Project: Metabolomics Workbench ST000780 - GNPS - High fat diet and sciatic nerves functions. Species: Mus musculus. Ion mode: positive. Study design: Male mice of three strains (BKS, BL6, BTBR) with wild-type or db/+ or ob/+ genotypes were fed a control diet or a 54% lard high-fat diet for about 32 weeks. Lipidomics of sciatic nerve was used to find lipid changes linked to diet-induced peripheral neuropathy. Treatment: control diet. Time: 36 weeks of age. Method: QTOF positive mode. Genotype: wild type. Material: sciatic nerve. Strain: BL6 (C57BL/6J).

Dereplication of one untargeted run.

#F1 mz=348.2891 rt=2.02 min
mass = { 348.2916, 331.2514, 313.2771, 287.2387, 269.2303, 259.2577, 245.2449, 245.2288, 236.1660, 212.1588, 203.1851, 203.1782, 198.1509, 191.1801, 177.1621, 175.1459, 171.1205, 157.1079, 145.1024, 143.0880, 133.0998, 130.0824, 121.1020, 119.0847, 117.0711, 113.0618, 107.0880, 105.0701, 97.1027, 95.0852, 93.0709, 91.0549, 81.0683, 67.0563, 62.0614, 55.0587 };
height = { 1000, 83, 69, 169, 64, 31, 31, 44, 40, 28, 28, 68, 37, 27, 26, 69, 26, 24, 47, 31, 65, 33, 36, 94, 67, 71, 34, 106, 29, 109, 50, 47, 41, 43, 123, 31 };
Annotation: [M+H]+ of NAE 20:4, C22H37NO2 (rule-based lipid annotation).
Fragment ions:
  62.0614 C2H8NO+
  91.0549 C7H7+
  93.0709 C7H9+
  95.0852 C7H11+
  105.0701 C8H9+
  117.0711 C9H9+
  119.0847 C9H11+
  121.1020 C9H13+
  145.1024 C11H13+
  191.1801 C14H23+
  236.1660 C14H22NO2+
  245.2288 C18H29+
  287.2387 C20H31O+ (loss of C2H7NO)
  313.2771 C22H35N+•
  348.2916 C22H38NO2+ precursor

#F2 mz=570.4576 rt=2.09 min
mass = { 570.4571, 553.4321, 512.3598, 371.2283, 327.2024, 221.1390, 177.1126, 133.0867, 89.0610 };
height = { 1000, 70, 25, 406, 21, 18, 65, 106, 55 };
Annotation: Likely formula C29H60O9 ([M+NH4]+, ion C29H64NO9+). Class: Organooxygen compounds. (p = 0.96).
Ranked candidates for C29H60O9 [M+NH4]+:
  0.23 CCCCCCCCCCCC(C)OCCOCCOCCOCCOCCOCCOCCOCCO
  0.06 CCCCCCCCCCCCCOCCOCCOCCOCCOCCOCCOCCOCCO
  0.03 CCCCCCC(CCCCCC)OCCOCCOCCOCCOCCOCCOCCOCCO (in silico)
  0.68 other
Fragment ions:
  89.0610 C4H9O2+
  133.0867 C6H13O3+
  177.1126 C8H17O4+
  221.1390 C10H21O5+
  327.2024 C14H31O8+
  371.2283 C16H35O9+
  553.4321 C29H61O9+ (loss of NH3)
  570.4571 C29H64NO9+ precursor

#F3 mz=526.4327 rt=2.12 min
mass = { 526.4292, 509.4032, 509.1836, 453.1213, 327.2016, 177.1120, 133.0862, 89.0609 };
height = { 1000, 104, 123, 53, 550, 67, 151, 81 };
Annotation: Likely formula C27H56O8 ([M+NH4]+, ion C27H60NO8+). Class: Organooxygen compounds. (p = 0.92).
Fragment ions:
  327.2016 C14H31O8+
  509.4032 C27H57O8+ (loss of NH3)
  526.4292 C27H60NO8+ precursor

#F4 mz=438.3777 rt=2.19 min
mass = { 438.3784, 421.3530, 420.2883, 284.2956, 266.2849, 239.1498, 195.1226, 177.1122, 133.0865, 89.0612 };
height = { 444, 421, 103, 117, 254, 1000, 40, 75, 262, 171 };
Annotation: Likely formula C23H48O6 ([M+NH4]+, ion C23H52NO6+). Class: Organooxygen compounds. (p = 0.98).
Ranked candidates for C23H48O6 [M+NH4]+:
  0.20 2-[2-[2-[2-(2-tridecoxyethoxy)ethoxy]ethoxy]ethoxy]ethanol, CCCCCCCCCCCCCOCCOCCOCCOCCOCCO
  0.08 CCCCCCCCCCCC(C)OCCOCCOCCOCCOCCO (in silico)
  0.03 CC(C)CC(C)CCCC(C)CCOCCOCCOCCOCCOCCO
  0.69 other
Fragment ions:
  195.1226 C8H19O5+
  239.1498 C10H23O6+
  421.3530 C23H49O6+ (loss of NH3)
  438.3784 C23H52NO6+ precursor

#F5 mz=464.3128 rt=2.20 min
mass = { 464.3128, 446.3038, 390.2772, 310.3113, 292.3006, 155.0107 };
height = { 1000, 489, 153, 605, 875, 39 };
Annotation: Ion formula C23H47NO6P+; adduct and structure open. Class: Glycerophospholipids. (p = 1.00).
Fragment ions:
  155.0107 C3H8O5P+
  292.3006 C20H38N+
  310.3113 C20H40NO+
  390.2772 C20H41NO4P+ (loss of C3H6O2)
  446.3038 C23H45NO5P+ (loss of H2O)
  464.3128 C23H47NO6P+ precursor

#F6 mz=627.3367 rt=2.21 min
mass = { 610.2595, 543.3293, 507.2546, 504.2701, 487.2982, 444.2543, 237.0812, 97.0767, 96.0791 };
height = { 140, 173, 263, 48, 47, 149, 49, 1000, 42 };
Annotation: No annotation.

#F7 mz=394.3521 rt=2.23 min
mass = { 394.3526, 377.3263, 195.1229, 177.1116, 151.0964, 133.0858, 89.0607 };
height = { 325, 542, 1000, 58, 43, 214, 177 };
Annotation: Likely formula C21H44O5 ([M+NH4]+, ion C21H48NO5+). Class: Organooxygen compounds. (p = 0.95).
Ranked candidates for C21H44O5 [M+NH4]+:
  0.26 2-[2-[2-(2-tridecoxyethoxy)ethoxy]ethoxy]ethanol, CCCCCCCCCCCCCOCCOCCOCCOCCO
  0.03 2-[2-[2-[2-(11-methyldodecoxy)ethoxy]ethoxy]ethoxy]ethanol, CC(C)CCCCCCCCCCOCCOCCOCCOCCO
  0.71 other
Fragment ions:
  151.0964 C6H15O4+
  195.1229 C8H19O5+
  377.3263 C21H45O5+ (loss of NH3)
  394.3526 C21H48NO5+ precursor

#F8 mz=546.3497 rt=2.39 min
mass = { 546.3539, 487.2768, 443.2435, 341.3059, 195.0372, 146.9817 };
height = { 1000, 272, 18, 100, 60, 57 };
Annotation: Level 3: C26H54NO7P | [M+Na]+ | LPC 18:0 or isomer. Class: lysophosphatidylcholine.
Fragment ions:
  146.9817 C2H5NaO4P+
  341.3059 C21H41O3+
  546.3539 C26H54NNaO7P+ precursor

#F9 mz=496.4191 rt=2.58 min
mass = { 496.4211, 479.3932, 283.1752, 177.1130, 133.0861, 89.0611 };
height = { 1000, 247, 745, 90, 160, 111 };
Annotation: Likely formula C26H54O7 ([M+NH4]+, ion C26H58NO7+). Class: Organooxygen compounds. (p = 0.99).
Ranked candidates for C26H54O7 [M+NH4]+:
  0.30 3,6,9,12,15,18-Hexaoxadotriacontan-1-ol, CCCCCCCCCCCCCCOCCOCCOCCOCCOCCOCCO
  0.07 CCCCCCCCCCCCC(C)OCCOCCOCCOCCOCCOCCO (in silico)
  0.63 other
Fragment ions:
  283.1752 C12H27O7+
  479.3932 C26H55O7+ (loss of NH3)
  496.4211 C26H58NO7+ precursor

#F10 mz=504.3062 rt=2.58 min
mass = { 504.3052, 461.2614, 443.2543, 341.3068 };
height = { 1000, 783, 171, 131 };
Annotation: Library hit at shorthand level: LPE 18:0 | C23H48NO7P | [M+Na]+. Compound class: lysophosphatidylethanolamine.
Fragment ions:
  341.3068 C21H41O3+
  443.2543 C21H41NaO6P+ (loss of C2H7NO)
  461.2614 C21H43NaO7P+ (loss of C2H5N)
  504.3052 C23H48NNaO7P+ precursor

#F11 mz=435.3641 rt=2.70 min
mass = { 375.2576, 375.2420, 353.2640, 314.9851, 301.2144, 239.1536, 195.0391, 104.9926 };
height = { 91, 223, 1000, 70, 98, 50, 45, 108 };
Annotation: No confident match or formula.

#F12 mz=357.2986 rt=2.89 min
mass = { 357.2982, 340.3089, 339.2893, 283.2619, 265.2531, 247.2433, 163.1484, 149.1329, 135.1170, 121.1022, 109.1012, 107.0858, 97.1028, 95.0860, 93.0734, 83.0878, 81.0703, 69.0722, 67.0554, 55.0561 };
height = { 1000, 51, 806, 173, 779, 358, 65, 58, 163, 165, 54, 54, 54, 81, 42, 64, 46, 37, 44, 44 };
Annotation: Ion formula C21H41O4+; adduct and structure open. Class: Glycerolipids. (p = 1.00).
Fragment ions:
  67.0554 C5H7+
  81.0703 C6H9+
  95.0860 C7H11+
  107.0858 C8H11+
  109.1012 C8H13+
  121.1022 C9H13+
  135.1170 C10H15+
  149.1329 C11H17+
  163.1484 C12H19+
  247.2433 C18H31+
  265.2531 C18H33O+ (loss of C3H8O3)
  283.2619 C18H35O2+ (loss of C3H6O2)
  339.2893 C21H39O3+ (loss of H2O)
  357.2982 C21H41O4+ precursor

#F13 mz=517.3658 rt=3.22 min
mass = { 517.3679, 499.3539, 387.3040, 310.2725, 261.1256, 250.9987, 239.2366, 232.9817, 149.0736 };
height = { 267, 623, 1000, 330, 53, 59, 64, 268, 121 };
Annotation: Likely formula C27H52N2O5S ([M+H]+, ion C27H53N2O5S+). Class: Fatty Acyls. (p = 0.93).
Ranked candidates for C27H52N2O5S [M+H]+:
  0.17 CCCCCCCCCCCCCCCC(=O)SCCNC(=O)CCNC(=O)C(O)C(C)(C)CO (in silico)
  0.83 other
Fragment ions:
  149.0736 C5H13N2OS+
  239.2366 C16H31O+
  310.2725 C19H36NO2+
  499.3539 C27H51N2O4S+ (loss of H2O)
  517.3679 C27H53N2O5S+ precursor

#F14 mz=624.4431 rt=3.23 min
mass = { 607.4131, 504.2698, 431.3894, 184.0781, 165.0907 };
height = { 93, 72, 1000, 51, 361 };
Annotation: Likely formula C35H58O8 ([M+NH4]+, ion C35H62NO8+). Class: Prenol lipids. (p = 0.98).
Ranked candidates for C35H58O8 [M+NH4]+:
  0.23 Cc1c(C)c2c(c(C)c1OC1OC(C(=O)O)C(O)C(O)C1O)CCC(C)(CCCC(C)CCCC(C)CCCC(C)C)O2 (in silico)
  0.77 other
Fragment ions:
  165.0907 C10H13O2+
  431.3894 C29H51O2+

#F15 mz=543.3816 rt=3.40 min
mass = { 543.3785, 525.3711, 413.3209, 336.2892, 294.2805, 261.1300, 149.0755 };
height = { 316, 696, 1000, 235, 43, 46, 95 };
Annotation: Likely formula C29H54N2O5S ([M+H]+, ion C29H55N2O5S+). Class: Fatty Acyls. (p = 0.95).
Ranked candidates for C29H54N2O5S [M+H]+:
  0.17 CCCCCCCCC=CCCCCCCCC(=O)SCCNC(=O)CCNC(=O)C(O)C(C)(C)CO (in silico)
  0.83 other
Fragment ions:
  149.0755 C5H13N2OS+
  294.2805 C19H36NO+
  336.2892 C21H38NO2+
  413.3209 C23H45N2O2S+
  525.3711 C29H53N2O4S+ (loss of H2O)
  543.3785 C29H55N2O5S+ precursor

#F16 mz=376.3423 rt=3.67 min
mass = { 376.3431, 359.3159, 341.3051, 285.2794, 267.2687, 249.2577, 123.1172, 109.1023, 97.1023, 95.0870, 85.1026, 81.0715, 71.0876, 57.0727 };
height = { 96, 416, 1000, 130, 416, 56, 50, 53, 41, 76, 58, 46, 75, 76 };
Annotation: Ion formula C21H46NO4+; adduct and structure open. Class: Glycerolipids. (p = 1.00).
Fragment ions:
  85.1026 C6H13+
  95.0870 C7H11+
  97.1023 C7H13+
  109.1023 C8H13+
  123.1172 C9H15+
  249.2577 C18H33+
  267.2687 C18H35O+
  285.2794 C18H37O2+ (loss of C3H9NO2)
  341.3051 C21H41O3+ (loss of H2O + NH3)
  359.3159 C21H43O4+ (loss of NH3)
  376.3431 C21H46NO4+ precursor

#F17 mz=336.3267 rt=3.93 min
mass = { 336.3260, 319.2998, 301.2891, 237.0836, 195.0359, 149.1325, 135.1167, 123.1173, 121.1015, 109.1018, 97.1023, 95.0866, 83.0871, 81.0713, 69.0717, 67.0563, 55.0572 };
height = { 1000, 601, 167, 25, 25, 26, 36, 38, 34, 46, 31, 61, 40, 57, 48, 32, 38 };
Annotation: Ion formula C22H42NO+; adduct and structure open. (p = 0.99).
Fragment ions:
  81.0713 C6H9+
  95.0866 C7H11+
  97.1023 C7H13+
  109.1018 C8H13+
  121.1015 C9H13+
  123.1173 C9H15+
  135.1167 C10H15+
  149.1325 C11H17+
  301.2891 C22H37+ (loss of H2O + NH3)
  319.2998 C22H39O+ (loss of NH3)
  336.3260 C22H42NO+ precursor

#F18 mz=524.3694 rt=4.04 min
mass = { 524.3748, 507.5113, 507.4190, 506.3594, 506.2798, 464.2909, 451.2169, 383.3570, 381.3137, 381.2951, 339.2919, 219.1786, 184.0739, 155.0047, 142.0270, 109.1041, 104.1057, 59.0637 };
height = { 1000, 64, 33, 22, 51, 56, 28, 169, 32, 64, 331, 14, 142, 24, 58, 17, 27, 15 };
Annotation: Ion formula C26H55NO7P+; adduct and structure open. Class: Glycerophospholipids. (p = 0.97).
Fragment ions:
  142.0270 C2H9NO4P+
  184.0739 C5H15NO4P+
  339.2919 C21H39O3+
  381.3137 C20H46O4P+
  506.3594 C26H53NO6P+ (loss of H2O)
  524.3748 C26H55NO7P+ precursor
